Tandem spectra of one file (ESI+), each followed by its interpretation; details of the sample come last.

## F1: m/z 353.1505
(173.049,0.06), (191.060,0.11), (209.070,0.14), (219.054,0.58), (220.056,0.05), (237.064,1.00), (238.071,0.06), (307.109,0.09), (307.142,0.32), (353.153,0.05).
Ion formula probably C20H21N2O4+. Eluted at 49 s.
Peaks:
- m/z 191.060 C13H7N2+ loss of C7H14O4
- m/z 209.070 C13H9N2O+ loss of C7H12O3
- m/z 237.064 C14H9N2O2+ loss of C6H12O2
- m/z 307.109 C18H15N2O3+ loss of C2H6O
- m/z 307.142 C19H19N2O2+ loss of CH2O2
- m/z 353.153 C20H21N2O4+ precursor

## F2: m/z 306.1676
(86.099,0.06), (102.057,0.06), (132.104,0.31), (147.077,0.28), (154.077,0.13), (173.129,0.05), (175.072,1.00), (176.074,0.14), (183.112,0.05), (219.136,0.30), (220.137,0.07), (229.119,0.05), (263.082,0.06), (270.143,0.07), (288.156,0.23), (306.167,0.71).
Ion C12H24N3O6+, likely [M+H]+ of C12H23N3O6; structure open. Eluted at 56 s.
Peaks:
- m/z 102.057 C4H8NO2+
- m/z 147.077 C5H11N2O3+ loss of C7H13NO3
- m/z 173.129 C8H17N2O2+ loss of C4H7NO4
- m/z 175.072 C6H11N2O4+ loss of C6H13NO2
- m/z 183.112 C9H15N2O2+ loss of C3H9NO4
- m/z 219.136 C9H19N2O4+ loss of C3H5NO2
- m/z 229.119 C10H17N2O4+ loss of C2H7NO2
- m/z 270.143 C12H20N3O4+ loss of 2 H2O
- m/z 288.156 C12H22N3O5+ loss of H2O
- m/z 306.167 C12H24N3O6+ precursor
Structure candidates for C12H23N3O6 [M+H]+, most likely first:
- 0.30 Ser-Ser-Leu, CC(C)CC(NC(=O)C(CO)NC(=O)C(N)CO)C(=O)O
- 0.11 Ser-Ser-Ile, CCC(C)C(NC(=O)C(CO)NC(=O)C(N)CO)C(=O)O
- 0.59 something else

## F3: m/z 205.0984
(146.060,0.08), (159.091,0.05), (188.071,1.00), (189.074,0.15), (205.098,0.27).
Ion formula C11H13N2O2+; adduct and structure open. Class: Indoles and derivatives. Eluted at 63 s.
Peaks:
- m/z 146.060 C9H8NO+ loss of C2H5NO
- m/z 159.091 C10H11N2+ loss of CH2O2
- m/z 188.071 C11H10NO2+ loss of NH3
- m/z 205.098 C11H13N2O2+ precursor

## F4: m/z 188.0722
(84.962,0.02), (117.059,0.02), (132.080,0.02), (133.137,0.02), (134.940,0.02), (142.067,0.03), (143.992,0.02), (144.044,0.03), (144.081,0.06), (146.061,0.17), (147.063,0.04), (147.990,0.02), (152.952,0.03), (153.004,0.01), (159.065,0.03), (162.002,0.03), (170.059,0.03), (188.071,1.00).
Ion formula C11H10NO2+; adduct and structure open. Eluted at 64 s.
Peaks:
- m/z 132.080 C9H10N+ loss of C2O2
- m/z 142.067 C10H8N+ loss of CH2O2
- m/z 144.044 C9H6NO+ loss of C2H4O
- m/z 144.081 C10H10N+ loss of CO2
- m/z 146.061 C9H8NO+ loss of C2H2O
- m/z 170.059 C11H8NO+ loss of H2O
- m/z 188.071 C11H10NO2+ precursor

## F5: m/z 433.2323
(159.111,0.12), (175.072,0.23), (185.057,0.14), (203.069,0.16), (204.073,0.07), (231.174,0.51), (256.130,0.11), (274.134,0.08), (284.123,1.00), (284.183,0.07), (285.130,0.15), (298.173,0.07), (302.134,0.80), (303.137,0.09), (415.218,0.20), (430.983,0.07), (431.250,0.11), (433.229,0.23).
Ion C18H33N4O8+, likely [M+H]+ of C18H32N4O8; structure open. Eluted at 141 s.
Peaks:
- m/z 175.072 C6H11N2O4+
- m/z 185.057 C7H9N2O4+
- m/z 231.174 C16H23O+
- m/z 284.123 C12H18N3O5+ loss of C6H15NO3
- m/z 285.130 C9H21N2O8+ loss of C9H12N2
- m/z 302.134 C12H20N3O6+ loss of C6H13NO2
- m/z 415.218 C18H31N4O7+ loss of H2O
- m/z 433.229 C18H33N4O8+ precursor

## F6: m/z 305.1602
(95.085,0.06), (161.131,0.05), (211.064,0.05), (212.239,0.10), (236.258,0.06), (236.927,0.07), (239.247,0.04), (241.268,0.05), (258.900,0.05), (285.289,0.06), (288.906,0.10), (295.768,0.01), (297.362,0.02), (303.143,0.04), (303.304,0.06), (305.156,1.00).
Unassigned. Eluted at 338 s.

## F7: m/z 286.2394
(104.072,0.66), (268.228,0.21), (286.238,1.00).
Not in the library, but it fragments like Thr-C12:0 (CCCCCCCCCCCC(=O)NC(C(=O)O)C(C)O) offset by -15.9949 = -O. So [M+H]+ of C16H31NO3. Probably one oxygen fewer (a deoxy form); the site is not known. The formula is firmer than the structure. Eluted at 347 s.
Peaks:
- m/z 104.072 C4H10NO2+ loss of C12H22O
- m/z 268.228 C16H30NO2+ loss of H2O
- m/z 286.238 C16H32NO3+ precursor

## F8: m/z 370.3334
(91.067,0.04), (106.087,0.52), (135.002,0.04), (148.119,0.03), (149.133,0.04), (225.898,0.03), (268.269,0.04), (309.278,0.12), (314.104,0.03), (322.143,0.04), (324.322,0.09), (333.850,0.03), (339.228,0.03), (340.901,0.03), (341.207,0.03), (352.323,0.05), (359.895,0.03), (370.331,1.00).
Ion formula C22H44NO3+; adduct and structure open. Eluted at 410 s.
Peaks:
- m/z 106.087 C4H12NO2+
- m/z 149.133 C11H17+
- m/z 309.278 C20H37O2+ loss of C2H7NO
- m/z 352.323 C22H42NO2+ loss of H2O
- m/z 370.331 C22H44NO3+ precursor

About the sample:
Organism or sample type: Homo sapiens
Instrument: maXis
Study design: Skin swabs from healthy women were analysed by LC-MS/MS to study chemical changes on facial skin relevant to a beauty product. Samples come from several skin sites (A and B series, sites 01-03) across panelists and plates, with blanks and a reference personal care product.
This injection: extract: ethanol-water 1:1; method: C18 reverse phase, ESI positive, maXis; clinical group: healthy; material: facial skin swab
Title: Shiseido skin samples
